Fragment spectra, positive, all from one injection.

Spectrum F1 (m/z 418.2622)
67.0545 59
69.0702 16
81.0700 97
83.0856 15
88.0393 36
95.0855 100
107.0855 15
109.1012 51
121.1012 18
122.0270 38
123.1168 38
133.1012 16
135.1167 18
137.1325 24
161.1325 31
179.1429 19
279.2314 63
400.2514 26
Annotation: The ion is C21H40NO5S+. RT 4.7 min.
Assigned peaks: m/z 400.2514 C21H38NO4S+ (loss of H2O) | m/z 279.2314 C18H31O2+ (loss of C3H9NO3S) | m/z 179.1429 C12H19O+ | m/z 161.1325 C12H17+ | m/z 137.1325 C10H17+ | m/z 135.1167 C10H15+ | m/z 123.1168 C9H15+ | m/z 122.0270 C3H8NO2S+ | m/z 121.1012 C9H13+ | m/z 109.1012 C8H13+ | m/z 107.0855 C8H11+ | m/z 95.0855 C7H11+ | m/z 88.0393 C3H6NO2+ | m/z 83.0856 C6H11+ | m/z 81.0700 C6H9+ | m/z 69.0702 C5H9+ | m/z 67.0545 C5H7+

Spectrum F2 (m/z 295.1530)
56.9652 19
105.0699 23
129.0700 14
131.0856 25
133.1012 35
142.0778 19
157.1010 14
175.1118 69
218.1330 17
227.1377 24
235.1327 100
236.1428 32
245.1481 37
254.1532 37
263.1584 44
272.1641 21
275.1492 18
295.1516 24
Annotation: Likely formula C16H22O5 ([M+H]+, ion C16H23O5+). RT 4.4 min.
Assigned peaks: m/z 295.1516 C16H23O5+ (precursor) | m/z 235.1327 C14H19O3+ (loss of C2H4O2) | m/z 175.1118 C12H15O+ (loss of C4H8O4) | m/z 157.1010 C12H13+ (loss of C4H10O5) | m/z 142.0778 C11H10+• | m/z 131.0856 C10H11+ (loss of C6H12O5) | m/z 129.0700 C10H9+ (loss of C6H14O5) | m/z 105.0699 C8H9+ (loss of C8H14O5)

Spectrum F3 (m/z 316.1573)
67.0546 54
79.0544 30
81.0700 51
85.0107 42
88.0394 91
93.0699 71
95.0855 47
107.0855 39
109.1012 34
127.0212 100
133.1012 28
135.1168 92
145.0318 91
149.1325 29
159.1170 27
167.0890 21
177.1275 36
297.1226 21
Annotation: Best ion formula, uncertain: C15H26NO4S+. RT 4.0 min.
Assigned peaks: m/z 177.1275 C12H17O+ (loss of C3H9NO3S) | m/z 167.0890 C10H15S+ (loss of C5H11NO4) | m/z 159.1170 C12H15+ (loss of C3H11NO4S) | m/z 149.1325 C11H17+ (loss of C4H9NO4S) | m/z 145.0318 C6H9O2S+ (loss of C9H17NO2) | m/z 135.1168 C10H15+ (loss of C5H11NO4S) | m/z 127.0212 C6H7OS+ (loss of C9H19NO3) | m/z 109.1012 C8H13+ | m/z 107.0855 C8H11+ | m/z 95.0855 C7H11+ | m/z 93.0699 C7H9+ | m/z 88.0394 C3H6NO2+ | m/z 85.0107 C4H5S+ | m/z 81.0700 C6H9+ | m/z 79.0544 C6H7+ | m/z 67.0546 C5H7+

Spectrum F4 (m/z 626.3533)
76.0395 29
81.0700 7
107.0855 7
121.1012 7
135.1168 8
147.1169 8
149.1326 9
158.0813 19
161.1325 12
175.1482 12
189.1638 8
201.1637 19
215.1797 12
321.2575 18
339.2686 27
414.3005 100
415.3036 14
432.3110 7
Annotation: Likely formula C32H51NO11 ([M+H]+, ion C32H52NO11+). Likely class: Steroids and steroid derivatives. RT 4.6 min.
Assigned peaks: m/z 432.3110 C26H42NO4+ (loss of C6H10O7) | m/z 414.3005 C26H40NO3+ | m/z 339.2686 C24H35O+ | m/z 321.2575 C24H33+ | m/z 215.1797 C16H23+ | m/z 201.1637 C15H21+ | m/z 189.1638 C14H21+ | m/z 175.1482 C13H19+ | m/z 161.1325 C12H17+ | m/z 158.0813 C7H12NO3+ | m/z 149.1326 C11H17+ | m/z 147.1169 C11H15+ | m/z 135.1168 C10H15+ | m/z 121.1012 C9H13+ | m/z 107.0855 C8H11+ | m/z 81.0700 C6H9+ | m/z 76.0395 C2H6NO2+
Structure candidates for C32H51NO11 [M+H]+, most likely first: Glycochenodeoxycholic acid 3-glucuronide, CC(CCC(=O)NCC(=O)O)C1CCC2C3C(O)CC4CC(OC5OC(C(=O)O)C(O)C(O)C5O)CCC4(C)C3CCC12C 0.17 | CC(CCC(=O)NCC(=O)O)C1CCC2C3CCC4CC(OC5OC(C(=O)O)C(O)C(O)C5O)CCC4(C)C3CC(O)C12C (in silico) 0.12 | not listed 0.71

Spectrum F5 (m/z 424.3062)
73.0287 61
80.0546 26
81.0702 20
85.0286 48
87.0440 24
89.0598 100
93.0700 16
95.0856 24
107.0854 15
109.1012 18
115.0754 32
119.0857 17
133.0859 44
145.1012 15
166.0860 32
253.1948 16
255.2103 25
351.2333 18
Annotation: Level 3: CAR 17:3;O | C24H41NO5 | [M+H]+. The places of the oxygens and of any double bond are not determined. RT 4.0 min.
Assigned peaks: m/z 166.0860 C9H12NO2+ | m/z 145.1012 C11H13+ | m/z 119.0857 C9H11+ | m/z 115.0754 C6H11O2+ | m/z 109.1012 C8H13+ | m/z 107.0854 C8H11+ | m/z 95.0856 C7H11+ | m/z 93.0700 C7H9+ | m/z 87.0440 C4H7O2+ | m/z 85.0286 C4H5O2+ | m/z 81.0702 C6H9+ | m/z 73.0287 C3H5O2+

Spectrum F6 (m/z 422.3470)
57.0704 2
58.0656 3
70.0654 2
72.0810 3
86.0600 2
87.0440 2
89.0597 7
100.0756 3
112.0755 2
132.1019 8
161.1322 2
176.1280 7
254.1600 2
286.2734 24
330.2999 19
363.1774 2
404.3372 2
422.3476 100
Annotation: The ion is C22H48NO6+. RT 5.6 min.
Assigned peaks: m/z 422.3476 C22H48NO6+ (precursor) | m/z 404.3372 C22H46NO5+ (loss of H2O) | m/z 330.2999 C19H40NO3+ (loss of C3H8O3) | m/z 286.2734 C17H36NO2+ (loss of C5H12O4) | m/z 254.1600 C10H24NO6+ (loss of C12H24) | m/z 176.1280 C8H18NO3+ | m/z 161.1322 C12H17+ | m/z 132.1019 C6H14NO2+ | m/z 112.0755 C6H10NO+ | m/z 100.0756 C5H10NO+ | m/z 87.0440 C4H7O2+ | m/z 86.0600 C4H8NO+ | m/z 72.0810 C4H10N+ | m/z 70.0654 C4H8N+ | m/z 58.0656 C3H8N+ | m/z 57.0704 C4H9+

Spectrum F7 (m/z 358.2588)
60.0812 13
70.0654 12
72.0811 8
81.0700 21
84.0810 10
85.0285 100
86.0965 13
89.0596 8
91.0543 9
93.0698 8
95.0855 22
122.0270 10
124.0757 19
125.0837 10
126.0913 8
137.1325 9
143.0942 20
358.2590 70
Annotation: [M+H]+ of CAR 12:1;O, C19H35NO5 (rule-based lipid annotation). Only the carbons, unsaturation and extra oxygens of the chain are known. RT 3.8 min.
Assigned peaks: m/z 358.2590 C19H36NO5+ (precursor) | m/z 137.1325 C10H17+ | m/z 126.0913 C7H12NO+ | m/z 124.0757 C7H10NO+ | m/z 95.0855 C7H11+ | m/z 93.0698 C7H9+ | m/z 91.0543 C7H7+ | m/z 86.0965 C5H12N+ | m/z 85.0285 C4H5O2+ | m/z 84.0810 C5H10N+ | m/z 81.0700 C6H9+ | m/z 72.0811 C4H10N+ | m/z 70.0654 C4H8N+ | m/z 60.0812 C3H10N+

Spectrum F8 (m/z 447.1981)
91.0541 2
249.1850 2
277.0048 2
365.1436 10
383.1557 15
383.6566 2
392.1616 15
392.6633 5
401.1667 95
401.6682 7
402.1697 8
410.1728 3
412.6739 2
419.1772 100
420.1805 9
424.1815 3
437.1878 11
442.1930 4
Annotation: Unknown. RT 5.6 min.

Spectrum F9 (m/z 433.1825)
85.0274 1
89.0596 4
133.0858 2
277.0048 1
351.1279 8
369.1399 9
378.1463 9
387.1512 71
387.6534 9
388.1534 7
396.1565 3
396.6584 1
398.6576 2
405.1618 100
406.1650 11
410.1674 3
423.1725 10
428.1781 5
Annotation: Unknown. RT 5.4 min.

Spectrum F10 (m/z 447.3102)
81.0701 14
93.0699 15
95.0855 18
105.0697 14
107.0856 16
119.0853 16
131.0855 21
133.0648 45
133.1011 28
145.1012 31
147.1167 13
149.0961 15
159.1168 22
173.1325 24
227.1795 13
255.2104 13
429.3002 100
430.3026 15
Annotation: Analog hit: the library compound | COC(=O)C(CO)CCCC(C)C1CCC2C3C(O)CC4CC(O)CCC4(C)C3CC(O)C12C | [M+H-2H2O]+ | delta +1.9793 | +O -CH2. (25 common, 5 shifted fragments) That gives C27H43O5+. The formula is firmer than the structure. RT 4.8 min.
Assigned peaks: m/z 429.3002 C27H41O4+ (loss of H2O) | m/z 255.2104 C19H27+ (loss of C8H16O5) | m/z 227.1795 C17H23+ | m/z 173.1325 C13H17+ | m/z 159.1168 C12H15+ | m/z 149.0961 C10H13O+ | m/z 147.1167 C11H15+ | m/z 145.1012 C11H13+ | m/z 133.0648 C9H9O+ | m/z 131.0855 C10H11+ | m/z 119.0853 C9H11+ | m/z 107.0856 C8H11+ | m/z 105.0697 C8H9+ | m/z 95.0855 C7H11+

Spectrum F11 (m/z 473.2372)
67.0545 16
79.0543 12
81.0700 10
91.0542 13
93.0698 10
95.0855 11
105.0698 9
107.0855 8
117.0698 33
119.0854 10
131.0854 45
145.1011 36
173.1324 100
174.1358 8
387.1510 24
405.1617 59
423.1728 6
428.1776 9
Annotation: The ion is C23H37O10+. RT 5.3 min.
Assigned peaks: m/z 173.1324 C13H17+ | m/z 145.1011 C11H13+ | m/z 131.0854 C10H11+ | m/z 119.0854 C9H11+ | m/z 117.0698 C9H9+ | m/z 107.0855 C8H11+ | m/z 105.0698 C8H9+ | m/z 95.0855 C7H11+ | m/z 93.0698 C7H9+ | m/z 91.0542 C7H7+ | m/z 81.0700 C6H9+ | m/z 79.0543 C6H7+ | m/z 67.0545 C5H7+

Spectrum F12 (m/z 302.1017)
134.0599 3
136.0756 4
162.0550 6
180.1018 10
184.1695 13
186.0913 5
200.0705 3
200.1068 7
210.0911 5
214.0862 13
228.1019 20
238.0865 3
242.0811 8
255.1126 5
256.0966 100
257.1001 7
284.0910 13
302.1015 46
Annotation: Best ion formula, uncertain: C16H16NO5+. RT 3.4 min.
Assigned peaks: m/z 302.1015 C16H16NO5+ (precursor) | m/z 284.0910 C16H14NO4+ (loss of H2O) | m/z 256.0966 C15H14NO3+ (loss of CH2O2) | m/z 242.0811 C14H12NO3+ (loss of C2H4O2) | m/z 228.1019 C14H14NO2+ (loss of C2H2O3) | m/z 214.0862 C13H12NO2+ (loss of C3H4O3) | m/z 210.0911 C14H12NO+ (loss of C2H4O4) | m/z 200.1068 C13H14NO+ (loss of C3H2O4) | m/z 186.0913 C12H12NO+ (loss of C4H4O4) | m/z 162.0550 C9H8NO2+ (loss of C7H8O3)

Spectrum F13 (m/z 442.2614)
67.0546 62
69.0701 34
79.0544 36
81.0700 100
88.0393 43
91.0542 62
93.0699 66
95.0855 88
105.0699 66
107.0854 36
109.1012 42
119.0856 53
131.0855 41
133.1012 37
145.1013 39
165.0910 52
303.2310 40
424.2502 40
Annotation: Likely formula C23H39NO5S ([M+H]+, ion C23H40NO5S+). RT 5.1 min.
Assigned peaks: m/z 424.2502 C23H38NO4S+ (loss of H2O) | m/z 303.2310 C20H31O2+ (loss of C3H9NO3S) | m/z 165.0910 C10H13O2+ | m/z 145.1013 C11H13+ | m/z 131.0855 C10H11+ | m/z 119.0856 C9H11+ | m/z 109.1012 C8H13+ | m/z 107.0854 C8H11+ | m/z 105.0699 C8H9+ | m/z 95.0855 C7H11+ | m/z 93.0699 C7H9+ | m/z 91.0542 C7H7+ | m/z 88.0393 C3H6NO2+ | m/z 81.0700 C6H9+ | m/z 79.0544 C6H7+ | m/z 69.0701 C5H9+ | m/z 67.0546 C5H7+

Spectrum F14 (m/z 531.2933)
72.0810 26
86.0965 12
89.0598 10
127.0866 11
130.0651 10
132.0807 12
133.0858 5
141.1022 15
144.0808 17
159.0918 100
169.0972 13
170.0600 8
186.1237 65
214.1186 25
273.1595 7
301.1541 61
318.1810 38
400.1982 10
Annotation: Likely formula C26H38N6O6 ([M+H]+, ion C26H39N6O6+). Likely class: Polypeptides. RT 3.5 min.
Assigned peaks: m/z 400.1982 C20H26N5O4+ (loss of C6H13NO2) | m/z 318.1810 C17H24N3O3+ | m/z 301.1541 C17H21N2O3+ | m/z 273.1595 C16H21N2O2+ | m/z 214.1186 C9H16N3O3+ | m/z 186.1237 C8H16N3O2+ | m/z 170.0600 C11H8NO+ | m/z 169.0972 C8H13N2O2+ | m/z 159.0918 C10H11N2+ | m/z 144.0808 C10H10N+ | m/z 141.1022 C7H13N2O+ | m/z 132.0807 C9H10N+ | m/z 130.0651 C9H8N+ | m/z 127.0866 C6H11N2O+ | m/z 86.0965 C5H12N+ | m/z 72.0810 C4H10N+

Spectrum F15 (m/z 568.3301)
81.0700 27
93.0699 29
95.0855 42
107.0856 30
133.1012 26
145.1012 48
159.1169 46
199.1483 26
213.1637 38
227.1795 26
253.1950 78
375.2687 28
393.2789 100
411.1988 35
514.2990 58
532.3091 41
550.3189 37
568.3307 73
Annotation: The ion is C30H50NO7S+. RT 4.6 min.
Assigned peaks: m/z 568.3307 C30H50NO7S+ (precursor) | m/z 550.3189 C30H48NO6S+ (loss of H2O) | m/z 532.3091 C30H46NO5S+ (loss of 2 H2O) | m/z 514.2990 C30H44NO4S+ (loss of 3 H2O) | m/z 393.2789 C27H37O2+ (loss of C3H13NO5S) | m/z 375.2687 C27H35O+ (loss of C3H15NO6S) | m/z 253.1950 C19H25+ | m/z 227.1795 C17H23+ | m/z 213.1637 C16H21+ | m/z 199.1483 C15H19+ | m/z 159.1169 C12H15+ | m/z 145.1012 C11H13+ | m/z 107.0856 C8H11+ | m/z 95.0855 C7H11+ | m/z 93.0699 C7H9+ | m/z 81.0700 C6H9+

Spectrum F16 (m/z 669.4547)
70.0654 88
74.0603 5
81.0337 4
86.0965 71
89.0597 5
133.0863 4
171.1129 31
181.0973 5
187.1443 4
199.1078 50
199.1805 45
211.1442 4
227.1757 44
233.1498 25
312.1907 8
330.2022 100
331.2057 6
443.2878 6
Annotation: Likely formula C33H60N6O8 ([M+H]+, ion C33H61N6O8+). RT 3.9 min.
Assigned peaks: m/z 330.2022 C15H28N3O5+ | m/z 312.1907 C15H26N3O4+ | m/z 233.1498 C10H21N2O4+ | m/z 227.1757 C12H23N2O2+ | m/z 199.1805 C11H23N2O+ | m/z 199.1078 C9H15N2O3+ | m/z 187.1443 C9H19N2O2+ | m/z 181.0973 C9H13N2O2+ | m/z 171.1129 C8H15N2O2+ | m/z 86.0965 C5H12N+ | m/z 81.0337 C5H5O+ | m/z 74.0603 C3H8NO+ | m/z 70.0654 C4H8N+

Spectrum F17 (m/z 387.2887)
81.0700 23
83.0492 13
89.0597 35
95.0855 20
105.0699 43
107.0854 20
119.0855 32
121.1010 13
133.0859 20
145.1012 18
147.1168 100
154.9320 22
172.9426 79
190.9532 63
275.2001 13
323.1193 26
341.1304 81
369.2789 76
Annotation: The ion is C25H39O3+. Likely class: Steroids and steroid derivatives. RT 5.2 min.
Assigned peaks: m/z 369.2789 C25H37O2+ (loss of H2O) | m/z 275.2001 C18H27O2+ (loss of C7H12O) | m/z 147.1168 C11H15+ | m/z 145.1012 C11H13+ | m/z 121.1010 C9H13+ | m/z 119.0855 C9H11+ | m/z 107.0854 C8H11+ | m/z 105.0699 C8H9+ | m/z 95.0855 C7H11+ | m/z 83.0492 C5H7O+ | m/z 81.0700 C6H9+

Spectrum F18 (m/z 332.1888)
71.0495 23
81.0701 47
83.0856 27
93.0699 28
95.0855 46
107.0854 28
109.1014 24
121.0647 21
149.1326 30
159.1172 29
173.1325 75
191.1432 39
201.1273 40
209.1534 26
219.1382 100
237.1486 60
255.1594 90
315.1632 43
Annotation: The ion is C16H30NO4S+. RT 4.2 min.
Assigned peaks: m/z 315.1632 C16H27O4S+ (loss of NH3) | m/z 255.1594 C14H23O4+ (loss of C2H7NS) | m/z 237.1486 C14H21O3+ (loss of C2H9NOS) | m/z 219.1382 C14H19O2+ (loss of C2H11NO2S) | m/z 209.1534 C13H21O2+ (loss of C3H9NO2S) | m/z 201.1273 C14H17O+ (loss of C2H13NO3S) | m/z 191.1432 C13H19O+ (loss of C3H11NO3S) | m/z 173.1325 C13H17+ (loss of C3H13NO4S) | m/z 159.1172 C12H15+ (loss of C4H15NO4S) | m/z 149.1326 C11H17+ (loss of C5H13NO4S) | m/z 121.0647 C8H9O+ | m/z 109.1014 C8H13+ | m/z 107.0854 C8H11+ | m/z 95.0855 C7H11+ | m/z 93.0699 C7H9+ | m/z 83.0856 C6H11+ | m/z 81.0701 C6H9+ | m/z 71.0495 C4H7O+

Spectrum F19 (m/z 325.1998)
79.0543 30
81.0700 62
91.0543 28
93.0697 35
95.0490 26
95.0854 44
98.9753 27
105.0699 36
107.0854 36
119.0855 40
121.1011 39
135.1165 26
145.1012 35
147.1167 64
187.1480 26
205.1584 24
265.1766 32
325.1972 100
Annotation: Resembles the [M+H]+ spectrum of Sterebin A (CC(=O)C=CC1C(C)(O)C(O)C(O)C2C(C)(C)CCCC21C, m/z 311.2217); the precursor differs by +O -H2. 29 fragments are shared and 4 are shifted. Ion C18H29O5+, neutral C18H28O5. The link is tentative. RT 5.3 min.
Assigned peaks: m/z 325.1972 C18H29O5+ (precursor) | m/z 187.1480 C14H19+ (loss of C4H10O5) | m/z 147.1167 C11H15+ (loss of C7H14O5) | m/z 145.1012 C11H13+ (loss of C7H16O5) | m/z 135.1165 C10H15+ (loss of C8H14O5) | m/z 121.1011 C9H13+ | m/z 119.0855 C9H11+ | m/z 107.0854 C8H11+ | m/z 105.0699 C8H9+ | m/z 95.0854 C7H11+ | m/z 95.0490 C6H7O+ | m/z 93.0697 C7H9+ | m/z 91.0543 C7H7+ | m/z 81.0700 C6H9+ | m/z 79.0543 C6H7+

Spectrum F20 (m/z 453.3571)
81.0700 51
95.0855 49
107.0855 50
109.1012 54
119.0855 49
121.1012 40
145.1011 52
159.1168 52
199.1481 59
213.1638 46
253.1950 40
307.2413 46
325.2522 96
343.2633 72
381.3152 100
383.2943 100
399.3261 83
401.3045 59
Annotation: Likely formula C27H48O5 ([M+H]+, ion C27H49O5+). Likely class: Steroids and steroid derivatives. RT 5.0 min.
Assigned peaks: m/z 401.3045 C26H41O3+ (loss of CH8O2) | m/z 399.3261 C27H43O2+ (loss of 3 H2O) | m/z 383.2943 C26H39O2+ (loss of CH10O3) | m/z 381.3152 C27H41O+ (loss of H8O4) | m/z 213.1638 C16H21+ | m/z 199.1481 C15H19+ | m/z 159.1168 C12H15+ | m/z 145.1011 C11H13+ | m/z 121.1012 C9H13+ | m/z 119.0855 C9H11+ | m/z 109.1012 C8H13+ | m/z 107.0855 C8H11+ | m/z 95.0855 C7H11+ | m/z 81.0700 C6H9+
Structure candidates for C27H48O5 [M+H]+, most likely first: 5b-Cholestane-3a,7a,12a,23R,25-pentol, CC(CC(O)CC(C)(C)O)C1CCC2C3C(O)CC4CC(O)CCC4(C)C3CC(O)C12C 0.44 | 5alpha-cholestan-3beta,6alpha,8beta,15alpha,24S-triol, CC(C)C(O)CCC(C)C1CC(O)C2C1(C)CCC1C3(C)CCC(O)CC3C(O)CC12O 0.04 | 5beta-Bufol, CC(CCCC(C)(O)CO)C1CCC2C3C(O)CC4CC(O)CCC4(C)C3CC(O)C12C 0.03 | 5b-Cholestane-3a,7a,12a,24,25-pentol, CC(CCC(O)C(C)(C)O)C1CCC2C3C(O)CC4CC(O)CCC4(C)C3CC(O)C12C 0.03 | not listed 0.46

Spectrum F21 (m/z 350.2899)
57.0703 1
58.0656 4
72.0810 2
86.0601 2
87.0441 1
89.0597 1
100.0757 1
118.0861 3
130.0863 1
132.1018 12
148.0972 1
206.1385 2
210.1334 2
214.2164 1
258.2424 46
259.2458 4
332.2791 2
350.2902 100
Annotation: Best ion formula, uncertain: C18H40NO5+. RT 4.8 min.
Assigned peaks: m/z 350.2902 C18H40NO5+ (precursor) | m/z 332.2791 C18H38NO4+ (loss of H2O) | m/z 258.2424 C15H32NO2+ (loss of C3H8O3) | m/z 210.1334 C8H20NO5+ (loss of C10H20) | m/z 132.1018 C6H14NO2+ | m/z 118.0861 C5H12NO2+ | m/z 86.0601 C4H8NO+ | m/z 58.0656 C3H8N+

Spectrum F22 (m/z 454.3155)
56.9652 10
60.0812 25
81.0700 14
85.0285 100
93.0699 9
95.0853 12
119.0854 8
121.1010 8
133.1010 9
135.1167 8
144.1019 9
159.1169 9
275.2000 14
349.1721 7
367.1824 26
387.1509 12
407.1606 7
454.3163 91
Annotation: Fragments are those of a acylcarnitine. Mass fits CAR 18:3;O2, C25H43NO6, as [M+H]+. RT 5.4 min.
Assigned peaks: m/z 454.3163 C25H44NO6+ (precursor) | m/z 275.2000 C18H27O2+ (loss of C7H17NO4) | m/z 159.1169 C12H15+ | m/z 144.1019 C7H14NO2+ | m/z 135.1167 C10H15+ | m/z 121.1010 C9H13+ | m/z 119.0854 C9H11+ | m/z 95.0853 C7H11+ | m/z 93.0699 C7H9+ | m/z 85.0285 C4H5O2+ | m/z 81.0700 C6H9+ | m/z 60.0812 C3H10N+

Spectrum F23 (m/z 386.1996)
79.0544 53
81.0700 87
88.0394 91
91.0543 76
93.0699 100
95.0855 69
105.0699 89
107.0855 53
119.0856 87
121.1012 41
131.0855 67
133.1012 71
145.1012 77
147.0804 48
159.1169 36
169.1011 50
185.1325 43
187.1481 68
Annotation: Likely formula C19H31NO5S ([M+H]+, ion C19H32NO5S+). RT 3.9 min.
Assigned peaks: m/z 187.1481 C14H19+ (loss of C5H13NO5S) | m/z 185.1325 C14H17+ | m/z 169.1011 C13H13+ | m/z 159.1169 C12H15+ | m/z 147.0804 C10H11O+ | m/z 145.1012 C11H13+ | m/z 131.0855 C10H11+ | m/z 121.1012 C9H13+ | m/z 119.0856 C9H11+ | m/z 107.0855 C8H11+ | m/z 105.0699 C8H9+ | m/z 95.0855 C7H11+ | m/z 93.0699 C7H9+ | m/z 91.0543 C7H7+ | m/z 88.0394 C3H6NO2+ | m/z 81.0700 C6H9+ | m/z 79.0544 C6H7+
Structure candidates for C19H31NO5S [M+H]+, most likely first: CC1CCCC=CC2CCCC2C(O)C(SCC(N)C(=O)O)CC(=O)O1 (in silico) 0.15 | not listed 0.85

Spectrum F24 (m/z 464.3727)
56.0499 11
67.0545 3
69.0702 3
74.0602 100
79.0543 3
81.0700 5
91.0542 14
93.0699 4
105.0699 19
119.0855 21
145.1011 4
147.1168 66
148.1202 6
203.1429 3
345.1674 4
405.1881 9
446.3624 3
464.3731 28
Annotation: Best ion formula, uncertain: C28H50NO4+. RT 5.0 min.
Assigned peaks: m/z 464.3731 C28H50NO4+ (precursor) | m/z 147.1168 C11H15+ | m/z 145.1011 C11H13+ | m/z 119.0855 C9H11+ | m/z 105.0699 C8H9+ | m/z 91.0542 C7H7+ | m/z 81.0700 C6H9+ | m/z 74.0602 C3H8NO+ | m/z 56.0499 C3H6N+

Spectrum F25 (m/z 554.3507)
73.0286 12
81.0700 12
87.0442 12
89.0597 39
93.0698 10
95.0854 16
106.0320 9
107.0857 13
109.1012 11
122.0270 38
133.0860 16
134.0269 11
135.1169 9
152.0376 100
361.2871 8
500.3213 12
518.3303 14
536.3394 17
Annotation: Likely formula C30H51NO6S ([M+H]+, ion C30H52NO6S+). Likely class: Steroids and steroid derivatives. RT 4.7 min.
Assigned peaks: m/z 536.3394 C30H50NO5S+ (loss of H2O) | m/z 518.3303 C30H48NO4S+ (loss of 2 H2O) | m/z 500.3213 C30H46NO3S+ (loss of 3 H2O) | m/z 152.0376 C4H10NO3S+ | m/z 135.1169 C10H15+ | m/z 134.0269 C4H8NO2S+ | m/z 122.0270 C3H8NO2S+ | m/z 109.1012 C8H13+ | m/z 107.0857 C8H11+ | m/z 106.0320 C3H8NOS+ | m/z 95.0854 C7H11+ | m/z 93.0698 C7H9+ | m/z 87.0442 C4H7O2+ | m/z 81.0700 C6H9+ | m/z 73.0286 C3H5O2+

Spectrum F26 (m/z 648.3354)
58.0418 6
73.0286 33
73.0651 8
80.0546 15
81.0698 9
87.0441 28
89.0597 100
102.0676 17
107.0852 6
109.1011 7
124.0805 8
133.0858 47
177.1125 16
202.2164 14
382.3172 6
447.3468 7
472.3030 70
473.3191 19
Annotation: Likely formula C32H51NO11 ([M+Na]+, ion C32H51NNaO11+). Another ion of the same compound would help confirm this. RT 4.7 min.
Assigned peaks: m/z 472.3030 C26H43NNaO5+ (loss of C6H8O6) | m/z 447.3468 C28H47O4+ | m/z 202.2164 C12H28NO+ | m/z 177.1125 C8H17O4+ | m/z 109.1011 C8H13+ | m/z 107.0852 C8H11+ | m/z 89.0597 C4H9O2+ | m/z 87.0441 C4H7O2+ | m/z 81.0698 C6H9+ | m/z 73.0651 C4H9O+ | m/z 73.0286 C3H5O2+

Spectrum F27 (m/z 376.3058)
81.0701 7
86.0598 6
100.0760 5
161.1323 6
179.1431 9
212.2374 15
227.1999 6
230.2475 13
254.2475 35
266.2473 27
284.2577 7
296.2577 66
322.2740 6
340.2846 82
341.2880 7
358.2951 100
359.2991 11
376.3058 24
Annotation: Likely formula C20H41NO5 ([M+H]+, ion C20H42NO5+). RT 5.4 min.
Assigned peaks: m/z 376.3058 C20H42NO5+ (precursor) | m/z 358.2951 C20H40NO4+ (loss of H2O) | m/z 340.2846 C20H38NO3+ (loss of 2 H2O) | m/z 322.2740 C20H36NO2+ (loss of 3 H2O) | m/z 296.2577 C18H34NO2+ (loss of C2H8O3) | m/z 284.2577 C17H34NO2+ (loss of C3H8O3) | m/z 266.2473 C17H32NO+ (loss of C3H10O4) | m/z 254.2475 C16H32NO+ (loss of C4H10O4) | m/z 230.2475 C14H32NO+ (loss of C6H10O4) | m/z 227.1999 C14H27O2+ (loss of C6H15NO3) | m/z 212.2374 C14H30N+ (loss of C6H12O5) | m/z 179.1431 C12H19O+ (loss of C8H23NO4) | m/z 161.1323 C12H17+ | m/z 100.0760 C5H10NO+ | m/z 86.0598 C4H8NO+ | m/z 81.0701 C6H9+

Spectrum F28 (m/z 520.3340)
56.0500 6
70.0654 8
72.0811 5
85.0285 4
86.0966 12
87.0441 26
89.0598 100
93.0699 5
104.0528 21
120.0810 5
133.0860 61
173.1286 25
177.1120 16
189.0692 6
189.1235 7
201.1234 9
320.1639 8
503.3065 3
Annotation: The ion is C22H50NO12+. Likely class: Organooxygen compounds. RT 3.4 min.
Assigned peaks: m/z 189.0692 C15H9+ | m/z 177.1120 C8H17O4+ | m/z 93.0699 C7H9+ | m/z 89.0598 C4H9O2+ | m/z 87.0441 C4H7O2+ | m/z 85.0285 C4H5O2+

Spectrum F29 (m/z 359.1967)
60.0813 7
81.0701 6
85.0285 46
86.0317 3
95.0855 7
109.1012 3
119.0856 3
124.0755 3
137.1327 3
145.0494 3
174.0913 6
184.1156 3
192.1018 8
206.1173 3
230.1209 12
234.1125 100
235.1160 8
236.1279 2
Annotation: The ion is C20H27N2O4+. RT 3.9 min.
Assigned peaks: m/z 234.1125 C13H16NO3+ (loss of C7H11NO) | m/z 192.1018 C11H14NO2+ (loss of C9H13NO2) | m/z 174.0913 C11H12NO+ (loss of C9H15NO3) | m/z 95.0855 C7H11+ | m/z 85.0285 C4H5O2+ | m/z 81.0701 C6H9+ | m/z 60.0813 C3H10N+

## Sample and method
Species: Homo sapiens
Acquired on: Q Exactive
Study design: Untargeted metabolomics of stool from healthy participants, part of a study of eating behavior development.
Clinical group: healthy
Method: C18 RP-UHPLC, Q Exactive, positive mode
Extract: ethanol-water (9:1)
Material: stool
Data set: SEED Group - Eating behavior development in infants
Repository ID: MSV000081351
